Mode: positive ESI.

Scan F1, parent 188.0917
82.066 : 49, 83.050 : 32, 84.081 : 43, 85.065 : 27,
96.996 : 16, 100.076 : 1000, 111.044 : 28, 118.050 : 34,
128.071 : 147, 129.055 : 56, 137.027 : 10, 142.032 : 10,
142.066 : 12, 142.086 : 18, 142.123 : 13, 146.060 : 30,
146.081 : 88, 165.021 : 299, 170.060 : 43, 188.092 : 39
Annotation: Ion formula C8H14NO4+; adduct and structure open. Observed at 680 s.
Annotated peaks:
- m/z 82.066 C5H8N+
- m/z 84.081 C5H10N+
- m/z 100.076 C5H10NO+
- m/z 128.071 C6H10NO2+
- m/z 129.055 C6H9O3+
- m/z 146.081 C6H12NO3+
- m/z 188.092 C8H14NO4+ (precursor)
Structure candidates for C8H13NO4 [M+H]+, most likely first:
- 6-acetamido-2-oxohexanoic acid, CC(=O)NCCCCC(=O)C(=O)O: 0.10
- 2-acetamido-6-oxohexanoic acid, CC(=O)NC(CCCC=O)C(=O)O: 0.05
- none of these: 0.85

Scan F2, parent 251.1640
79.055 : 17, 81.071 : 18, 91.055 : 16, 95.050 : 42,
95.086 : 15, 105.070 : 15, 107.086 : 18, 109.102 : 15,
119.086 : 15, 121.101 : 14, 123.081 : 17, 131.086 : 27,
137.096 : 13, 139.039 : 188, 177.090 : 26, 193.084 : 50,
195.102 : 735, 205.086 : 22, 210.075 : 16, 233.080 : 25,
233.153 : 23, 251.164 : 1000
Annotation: Ion formula C15H23O3+; adduct and structure open. Class: Benzene and substituted derivatives. Observed at 688 s.
Annotated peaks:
- m/z 95.050 C6H7O+
- m/z 139.039 C7H7O3+
- m/z 195.102 C11H15O3+
- m/z 251.164 C15H23O3+ (precursor)

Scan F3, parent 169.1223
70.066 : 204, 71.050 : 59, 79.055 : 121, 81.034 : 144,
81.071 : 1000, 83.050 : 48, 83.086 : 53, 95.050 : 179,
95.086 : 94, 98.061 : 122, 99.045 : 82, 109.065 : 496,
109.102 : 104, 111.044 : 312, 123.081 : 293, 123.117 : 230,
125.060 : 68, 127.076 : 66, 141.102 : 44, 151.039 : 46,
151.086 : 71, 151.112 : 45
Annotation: The ion is best explained as C10H17O2+. Observed at 689 s.
Annotated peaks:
- m/z 71.050 C4H7O+
- m/z 79.055 C6H7+
- m/z 81.034 C5H5O+
- m/z 81.071 C6H9+
- m/z 83.050 C5H7O+
- m/z 83.086 C6H11+
- m/z 95.050 C6H7O+
- m/z 95.086 C7H11+
- m/z 99.045 C5H7O2+
- m/z 109.065 C7H9O+
- m/z 109.102 C8H13+
- m/z 111.044 C6H7O2+
- m/z 123.081 C8H11O+
- m/z 123.117 C9H15+
- m/z 125.060 C7H9O2+
- m/z 127.076 C7H11O2+
- m/z 151.112 C10H15O+

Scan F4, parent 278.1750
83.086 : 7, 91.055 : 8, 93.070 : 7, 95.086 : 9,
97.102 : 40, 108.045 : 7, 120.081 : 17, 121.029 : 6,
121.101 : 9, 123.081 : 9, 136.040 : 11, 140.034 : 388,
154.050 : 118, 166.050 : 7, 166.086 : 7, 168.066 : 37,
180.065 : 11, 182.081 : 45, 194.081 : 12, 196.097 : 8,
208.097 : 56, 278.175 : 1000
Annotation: [M+H]+ of 2-hydroxy-6,6a,8,10-tetramethyl-6,7,8,9,10,10a-hexahydroisochromeno[4,3-c]pyridin-1-one (C16H23NO3); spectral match. C1C(C)CC2(C)C(C)Oc3ccn(O)c(=O)c3C2C1C. Observed at 690 s.
Annotated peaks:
- m/z 136.040 C7H6NO2+
- m/z 140.034 C6H6NO3+
- m/z 154.050 C7H8NO3+
- m/z 166.050 C8H8NO3+
- m/z 168.066 C8H10NO3+
- m/z 180.065 C9H10NO3+
- m/z 182.081 C9H12NO3+
- m/z 194.081 C10H12NO3+
- m/z 208.097 C11H14NO3+
- m/z 278.175 C16H24NO3+ (precursor)

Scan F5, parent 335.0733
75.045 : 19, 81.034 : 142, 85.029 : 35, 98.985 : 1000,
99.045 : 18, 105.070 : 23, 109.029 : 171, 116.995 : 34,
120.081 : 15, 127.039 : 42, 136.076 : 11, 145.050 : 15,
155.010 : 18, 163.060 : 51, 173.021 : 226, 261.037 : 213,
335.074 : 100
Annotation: Ion C9H20O11P+, likely [M+H]+ of C9H19O11P; structure open. Class: Glycerophospholipids. Observed at 692 s.
Annotated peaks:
- m/z 81.034 C5H5O+
- m/z 98.985 H4O4P+
- m/z 109.029 C6H5O2+
- m/z 127.039 C6H7O3+
- m/z 163.060 C6H11O5+
- m/z 173.021 C3H10O6P+
- m/z 261.037 C6H14O9P+
- m/z 335.074 C9H20O11P+ (precursor)
Structure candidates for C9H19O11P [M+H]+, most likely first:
- Glycerylphosphoinositol, O=P(O)(OCC(O)CO)OC1C(O)C(O)C(O)C(O)C1O: 0.38
- O=P(O)(OCC(O)CO)OC1OC(CO)C(O)C(O)C1O: 0.04
- O=P(O)(OC(CO)CO)OC1C(O)C(O)C(O)C(O)C1O (in silico): 0.03
- none of these: 0.55

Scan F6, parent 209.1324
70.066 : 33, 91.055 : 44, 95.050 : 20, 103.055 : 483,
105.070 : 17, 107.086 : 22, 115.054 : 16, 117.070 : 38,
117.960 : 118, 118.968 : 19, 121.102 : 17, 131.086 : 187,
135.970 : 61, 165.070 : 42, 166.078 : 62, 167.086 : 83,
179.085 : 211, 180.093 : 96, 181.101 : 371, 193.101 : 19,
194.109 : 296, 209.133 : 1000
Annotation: Ion formula C16H17+; adduct and structure open. Observed at 697 s.
Annotated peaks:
- m/z 91.055 C7H7+
- m/z 103.055 C8H7+
- m/z 107.086 C8H11+
- m/z 117.070 C9H9+
- m/z 131.086 C10H11+
- m/z 165.070 C13H9+
- m/z 166.078 C13H10+•
- m/z 167.086 C13H11+
- m/z 179.085 C14H11+
- m/z 180.093 C14H12+•
- m/z 181.101 C14H13+
- m/z 193.101 C15H13+
- m/z 194.109 C15H14+•
- m/z 209.133 C16H17+ (precursor)

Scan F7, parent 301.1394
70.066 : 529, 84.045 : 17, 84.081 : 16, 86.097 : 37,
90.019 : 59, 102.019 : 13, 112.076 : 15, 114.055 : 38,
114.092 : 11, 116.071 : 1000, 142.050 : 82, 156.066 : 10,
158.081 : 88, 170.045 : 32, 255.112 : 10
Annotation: Ion C13H21N2O6+, likely [M+H]+ of C13H20N2O6; structure open. Class: Carboxylic acids and derivatives. Observed at 698 s.
Annotated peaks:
- m/z 70.066 C4H8N+
- m/z 90.019 C2H4NO3+
- m/z 116.071 C5H10NO2+
- m/z 142.050 C6H8NO3+
- m/z 158.081 C7H12NO3+
Structure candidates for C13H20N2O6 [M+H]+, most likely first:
- CCC(C)C(NC(=O)C(=O)O)C(=O)N1CCCC1C(=O)O (in silico): 0.07
- CC(C)CC(NC(=O)C(=O)O)C(=O)N1CCCC1C(=O)O (in silico): 0.04
- none of these: 0.89

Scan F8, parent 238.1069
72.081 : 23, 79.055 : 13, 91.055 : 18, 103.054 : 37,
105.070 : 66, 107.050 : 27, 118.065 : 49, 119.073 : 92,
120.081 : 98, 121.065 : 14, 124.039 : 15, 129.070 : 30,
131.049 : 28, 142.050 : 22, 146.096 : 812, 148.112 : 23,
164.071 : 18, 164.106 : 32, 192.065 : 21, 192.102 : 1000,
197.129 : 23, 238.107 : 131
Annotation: Ion C12H16NO4+, likely [M+H]+ of C12H15NO4; structure open. Class: Carboxylic acids and derivatives. Observed at 699 s.
Annotated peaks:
- m/z 105.070 C8H9+
- m/z 118.065 C8H8N+
- m/z 120.081 C8H10N+
- m/z 146.096 C10H12N+
- m/z 192.102 C11H14NO2+
- m/z 238.107 C12H16NO4+ (precursor)
Structure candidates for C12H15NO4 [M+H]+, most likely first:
- 1-carboxyethylphenylalanine, CC(NC(Cc1ccccc1)C(=O)O)C(=O)O: 0.30
- none of these: 0.70

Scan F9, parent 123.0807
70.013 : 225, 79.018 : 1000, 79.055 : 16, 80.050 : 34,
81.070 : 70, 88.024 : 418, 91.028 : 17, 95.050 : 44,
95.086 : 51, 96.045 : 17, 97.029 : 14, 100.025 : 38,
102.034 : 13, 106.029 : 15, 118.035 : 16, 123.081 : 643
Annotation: Ion C8H11O+, likely [M+H]+ of C8H10O; structure open. Observed at 701 s.
Annotated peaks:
- m/z 79.018 C5H3O+
- m/z 81.070 C6H9+
- m/z 95.050 C6H7O+
- m/z 95.086 C7H11+
- m/z 123.081 C8H11O+ (precursor)

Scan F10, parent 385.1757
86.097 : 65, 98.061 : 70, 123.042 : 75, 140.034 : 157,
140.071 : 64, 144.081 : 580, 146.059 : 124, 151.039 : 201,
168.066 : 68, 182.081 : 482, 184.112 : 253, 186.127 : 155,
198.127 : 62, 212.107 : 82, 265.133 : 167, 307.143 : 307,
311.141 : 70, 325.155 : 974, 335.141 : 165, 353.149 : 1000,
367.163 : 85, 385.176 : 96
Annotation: Ion C21H25N2O5+, likely [M+H]+ of C21H24N2O5; structure open. Observed at 702 s.
Annotated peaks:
- m/z 86.097 C5H12N+
- m/z 98.061 C5H8NO+
- m/z 140.034 C6H6NO3+
- m/z 140.071 C7H10NO2+
- m/z 144.081 C10H10N+
- m/z 146.059 C9H8NO+
- m/z 151.039 C8H7O3+
- m/z 168.066 C8H10NO3+
- m/z 182.081 C9H12NO3+
- m/z 184.112 C13H14N+
- m/z 186.127 C13H16N+
- m/z 198.127 C14H16N+
- m/z 212.107 C14H14NO+
- m/z 265.133 C17H17N2O+
- m/z 325.155 C19H21N2O3+
- m/z 353.149 C20H21N2O4+
- m/z 385.176 C21H25N2O5+ (precursor)

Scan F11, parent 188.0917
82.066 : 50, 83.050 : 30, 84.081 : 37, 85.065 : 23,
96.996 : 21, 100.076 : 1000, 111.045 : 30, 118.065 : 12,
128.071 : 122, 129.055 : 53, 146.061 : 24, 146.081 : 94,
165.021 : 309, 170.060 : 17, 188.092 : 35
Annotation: Ion formula C8H14NO4+; adduct and structure open. Observed at 704 s.
Annotated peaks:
- m/z 82.066 C5H8N+
- m/z 100.076 C5H10NO+
- m/z 128.071 C6H10NO2+
- m/z 129.055 C6H9O3+
- m/z 146.081 C6H12NO3+
- m/z 188.092 C8H14NO4+ (precursor)
Structure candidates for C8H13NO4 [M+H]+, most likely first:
- 6-acetamido-2-oxohexanoic acid, CC(=O)NCCCCC(=O)C(=O)O: 0.10
- 2-acetamido-6-oxohexanoic acid, CC(=O)NC(CCCC=O)C(=O)O: 0.05
- none of these: 0.85

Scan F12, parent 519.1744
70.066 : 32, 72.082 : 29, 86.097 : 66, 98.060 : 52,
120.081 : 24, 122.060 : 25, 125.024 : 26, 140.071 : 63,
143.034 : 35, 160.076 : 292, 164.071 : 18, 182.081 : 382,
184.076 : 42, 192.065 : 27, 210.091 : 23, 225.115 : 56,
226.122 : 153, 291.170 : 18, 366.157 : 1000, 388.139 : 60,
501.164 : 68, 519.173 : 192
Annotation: Best formula C21H23FN8O7 as [M+H]+; not identified further. Observed at 705 s.
Annotated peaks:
- m/z 86.097 C5H12N+
- m/z 98.060 C5H8NO+
- m/z 140.071 C7H10NO2+
- m/z 160.076 C10H10NO+
- m/z 182.081 C9H12NO3+
- m/z 184.076 C12H10NO+
- m/z 501.164 C21H22FN8O6+
- m/z 519.173 C21H24FN8O7+ (precursor)

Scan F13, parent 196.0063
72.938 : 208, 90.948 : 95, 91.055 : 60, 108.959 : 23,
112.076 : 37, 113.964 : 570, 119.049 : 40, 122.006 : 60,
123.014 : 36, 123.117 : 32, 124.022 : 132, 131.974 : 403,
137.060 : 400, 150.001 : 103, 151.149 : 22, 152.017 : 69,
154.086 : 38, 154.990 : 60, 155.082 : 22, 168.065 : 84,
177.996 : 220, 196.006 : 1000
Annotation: Ion C8H6NO3S+, likely [M+H]+ of C8H5NO3S; structure open. Observed at 705 s.
Annotated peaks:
- m/z 113.964 C3NO2S+
- m/z 122.006 C6H4NS+
- m/z 124.022 C6H6NS+
- m/z 131.974 C3H2NO3S+
- m/z 150.001 C7H4NOS+
- m/z 152.017 C7H6NOS+
- m/z 196.006 C8H6NO3S+ (precursor)

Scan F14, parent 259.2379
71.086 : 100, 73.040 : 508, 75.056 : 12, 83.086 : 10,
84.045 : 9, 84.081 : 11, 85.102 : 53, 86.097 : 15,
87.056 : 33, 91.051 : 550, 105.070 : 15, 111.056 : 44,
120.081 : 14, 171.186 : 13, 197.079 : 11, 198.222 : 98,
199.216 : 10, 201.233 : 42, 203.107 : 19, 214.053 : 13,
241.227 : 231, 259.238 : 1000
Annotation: Ion C14H31N2O2+, likely [M+H]+ of C14H30N2O2; structure open. Observed at 711 s.
Annotated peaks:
- m/z 71.086 C5H11+
- m/z 73.040 C2H5N2O+
- m/z 85.102 C6H13+
- m/z 87.056 C3H7N2O+
- m/z 91.051 C2H7N2O2+
- m/z 198.222 C13H28N+
- m/z 201.233 C12H29N2+
- m/z 241.227 C14H29N2O+
- m/z 259.238 C14H31N2O2+ (precursor)

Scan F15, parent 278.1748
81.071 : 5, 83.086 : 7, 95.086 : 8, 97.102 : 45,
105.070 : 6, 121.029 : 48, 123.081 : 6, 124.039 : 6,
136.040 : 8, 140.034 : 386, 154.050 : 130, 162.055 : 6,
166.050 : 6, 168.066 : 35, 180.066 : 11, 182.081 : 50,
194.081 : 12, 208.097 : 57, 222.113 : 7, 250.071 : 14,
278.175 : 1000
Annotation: Neutral formula C16H23NO3 ([M+H]+); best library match 2-hydroxy-6,6a,8,10-tetramethyl-6,7,8,9,10,10a-hexahydroisochromeno[4,3-c]pyridin-1-one, SMILES CC1CC(C)C2c3c(ccn(O)c3=O)OC(C)C2(C)C1. Class: Organoheterocyclic compounds / Benzopyrans. Observed at 714 s.
Annotated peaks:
- m/z 136.040 C7H6NO2+
- m/z 140.034 C6H6NO3+
- m/z 154.050 C7H8NO3+
- m/z 162.055 C9H8NO2+
- m/z 166.050 C8H8NO3+
- m/z 168.066 C8H10NO3+
- m/z 180.066 C9H10NO3+
- m/z 182.081 C9H12NO3+
- m/z 194.081 C10H12NO3+
- m/z 208.097 C11H14NO3+
- m/z 222.113 C12H16NO3+
- m/z 278.175 C16H24NO3+ (precursor)

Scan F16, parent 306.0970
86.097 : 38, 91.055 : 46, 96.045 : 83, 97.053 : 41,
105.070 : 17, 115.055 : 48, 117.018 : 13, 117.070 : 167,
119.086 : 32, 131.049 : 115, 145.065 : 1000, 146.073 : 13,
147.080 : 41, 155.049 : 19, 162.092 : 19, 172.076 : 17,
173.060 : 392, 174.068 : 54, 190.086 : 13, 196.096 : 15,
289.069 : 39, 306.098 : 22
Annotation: Ion formula probably C15H16NO6+. Observed at 715 s.
Annotated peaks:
- m/z 91.055 C7H7+
- m/z 96.045 C5H6NO+
- m/z 115.055 C9H7+
- m/z 117.070 C9H9+
- m/z 131.049 C9H7O+
- m/z 145.065 C10H9O+
- m/z 147.080 C10H11O+
- m/z 173.060 C11H9O2+
- m/z 306.098 C15H16NO6+ (precursor)

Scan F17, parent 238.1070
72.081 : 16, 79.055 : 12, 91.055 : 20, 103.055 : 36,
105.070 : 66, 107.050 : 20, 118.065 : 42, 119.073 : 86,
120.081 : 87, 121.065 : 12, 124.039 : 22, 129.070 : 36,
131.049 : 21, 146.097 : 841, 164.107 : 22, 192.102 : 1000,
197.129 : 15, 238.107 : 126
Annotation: Ion C12H16NO4+, likely [M+H]+ of C12H15NO4; structure open. Class: Carboxylic acids and derivatives. Observed at 723 s.
Annotated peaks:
- m/z 105.070 C8H9+
- m/z 118.065 C8H8N+
- m/z 120.081 C8H10N+
- m/z 146.097 C10H12N+
- m/z 192.102 C11H14NO2+
- m/z 238.107 C12H16NO4+ (precursor)
Structure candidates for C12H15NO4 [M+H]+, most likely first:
- 1-carboxyethylphenylalanine, CC(NC(Cc1ccccc1)C(=O)O)C(=O)O: 0.30
- none of these: 0.70

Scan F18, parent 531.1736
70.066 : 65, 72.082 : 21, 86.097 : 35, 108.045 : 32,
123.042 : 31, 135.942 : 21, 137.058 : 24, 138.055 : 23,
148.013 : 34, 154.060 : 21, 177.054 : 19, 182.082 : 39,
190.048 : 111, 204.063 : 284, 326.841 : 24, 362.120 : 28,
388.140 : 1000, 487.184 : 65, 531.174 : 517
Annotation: Not annotated. Observed at 724 s.

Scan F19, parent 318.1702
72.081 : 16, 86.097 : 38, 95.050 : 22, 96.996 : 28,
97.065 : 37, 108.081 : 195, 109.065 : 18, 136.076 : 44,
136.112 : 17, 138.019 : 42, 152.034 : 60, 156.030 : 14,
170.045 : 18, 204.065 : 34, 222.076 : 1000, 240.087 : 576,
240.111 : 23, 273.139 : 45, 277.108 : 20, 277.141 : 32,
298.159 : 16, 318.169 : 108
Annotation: Ion formula C18H24NO4+; adduct and structure open. Observed at 725 s.
Annotated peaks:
- m/z 108.081 C7H10N+
- m/z 136.076 C8H10NO+
- m/z 138.019 C6H4NO3+
- m/z 152.034 C7H6NO3+
- m/z 222.076 C11H12NO4+
- m/z 318.169 C18H24NO4+ (precursor)

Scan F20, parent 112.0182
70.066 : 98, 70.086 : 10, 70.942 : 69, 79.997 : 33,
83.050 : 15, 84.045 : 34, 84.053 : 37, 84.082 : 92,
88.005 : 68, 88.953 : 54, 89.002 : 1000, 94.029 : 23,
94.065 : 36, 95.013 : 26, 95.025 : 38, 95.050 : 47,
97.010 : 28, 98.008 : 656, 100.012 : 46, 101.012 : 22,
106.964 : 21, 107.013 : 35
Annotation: No confident match or formula. Observed at 726 s.

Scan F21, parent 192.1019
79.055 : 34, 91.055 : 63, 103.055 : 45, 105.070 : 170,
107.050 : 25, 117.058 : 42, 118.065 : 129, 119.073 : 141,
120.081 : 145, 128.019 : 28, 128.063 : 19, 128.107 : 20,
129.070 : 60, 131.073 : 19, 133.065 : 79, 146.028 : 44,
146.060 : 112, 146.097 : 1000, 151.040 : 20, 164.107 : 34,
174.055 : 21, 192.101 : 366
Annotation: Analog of 2-Hydroxy-N-phenylpropanamide (CC(O)C(=O)Nc1ccccc1); mass difference +26.0157, +C2H2. Formula C11H13NO2, [M+H]+. The formula is firmer than the structure. Observed at 730 s.
Annotated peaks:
- m/z 79.055 C6H7+
- m/z 91.055 C7H7+
- m/z 103.055 C8H7+
- m/z 105.070 C8H9+
- m/z 118.065 C8H8N+
- m/z 119.073 C8H9N+•
- m/z 120.081 C8H10N+
- m/z 129.070 C10H9+
- m/z 146.060 C9H8NO+
- m/z 146.097 C10H12N+
- m/z 192.101 C11H14NO2+ (precursor)

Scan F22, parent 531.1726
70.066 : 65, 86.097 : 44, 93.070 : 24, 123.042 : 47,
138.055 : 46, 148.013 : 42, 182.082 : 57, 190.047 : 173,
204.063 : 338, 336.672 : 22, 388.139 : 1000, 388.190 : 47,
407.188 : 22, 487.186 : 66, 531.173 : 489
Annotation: No annotation. Observed at 732 s.

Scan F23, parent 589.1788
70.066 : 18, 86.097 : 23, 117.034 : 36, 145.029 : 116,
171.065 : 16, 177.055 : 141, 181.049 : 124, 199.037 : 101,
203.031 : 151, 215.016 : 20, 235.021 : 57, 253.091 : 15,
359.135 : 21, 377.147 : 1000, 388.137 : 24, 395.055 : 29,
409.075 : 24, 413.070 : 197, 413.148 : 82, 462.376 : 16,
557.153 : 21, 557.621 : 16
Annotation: Unassigned. Observed at 732 s.

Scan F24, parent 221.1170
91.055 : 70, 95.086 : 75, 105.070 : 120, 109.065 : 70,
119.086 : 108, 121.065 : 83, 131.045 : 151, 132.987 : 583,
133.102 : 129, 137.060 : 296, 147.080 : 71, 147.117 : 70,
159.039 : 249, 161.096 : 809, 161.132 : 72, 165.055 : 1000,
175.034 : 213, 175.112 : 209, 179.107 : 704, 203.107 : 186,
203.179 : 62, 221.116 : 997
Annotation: Ion formula C13H17O3+; adduct and structure open. Observed at 733 s.
Annotated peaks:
- m/z 91.055 C7H7+
- m/z 95.086 C7H11+
- m/z 105.070 C8H9+
- m/z 109.065 C7H9O+
- m/z 119.086 C9H11+
- m/z 121.065 C8H9O+
- m/z 133.102 C10H13+
- m/z 137.060 C8H9O2+
- m/z 147.080 C10H11O+
- m/z 147.117 C11H15+
- m/z 161.096 C11H13O+
- m/z 165.055 C9H9O3+
- m/z 175.112 C12H15O+
- m/z 179.107 C11H15O2+
- m/z 203.107 C13H15O2+
- m/z 221.116 C13H17O3+ (precursor)

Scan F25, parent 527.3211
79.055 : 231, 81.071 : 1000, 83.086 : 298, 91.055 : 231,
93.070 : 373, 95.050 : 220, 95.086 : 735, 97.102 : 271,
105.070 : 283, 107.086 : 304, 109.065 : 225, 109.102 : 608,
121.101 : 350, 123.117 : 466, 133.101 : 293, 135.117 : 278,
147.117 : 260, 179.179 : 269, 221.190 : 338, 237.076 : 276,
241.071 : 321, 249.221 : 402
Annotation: Ion formula C28H47O9+; adduct and structure open. Observed at 735 s.
Annotated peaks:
- m/z 79.055 C6H7+
- m/z 81.071 C6H9+
- m/z 83.086 C6H11+
- m/z 91.055 C7H7+
- m/z 93.070 C7H9+
- m/z 95.050 C6H7O+
- m/z 95.086 C7H11+
- m/z 97.102 C7H13+
- m/z 105.070 C8H9+
- m/z 107.086 C8H11+
- m/z 109.065 C7H9O+
- m/z 109.102 C8H13+
- m/z 121.101 C9H13+
- m/z 123.117 C9H15+
- m/z 133.101 C10H13+
- m/z 135.117 C10H15+
- m/z 147.117 C11H15+
- m/z 179.179 C13H23+
- m/z 221.190 C15H25O+
- m/z 237.076 C12H13O5+
- m/z 241.071 C11H13O6+
- m/z 249.221 C17H29O+

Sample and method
Source: Streptomyces cattleya
Instrument: Q Exactive
Sample: extract: PBS; genotype: wild type; medium: R5A
Title: Comparative genomics metabolomics analysis of Streptomyces species
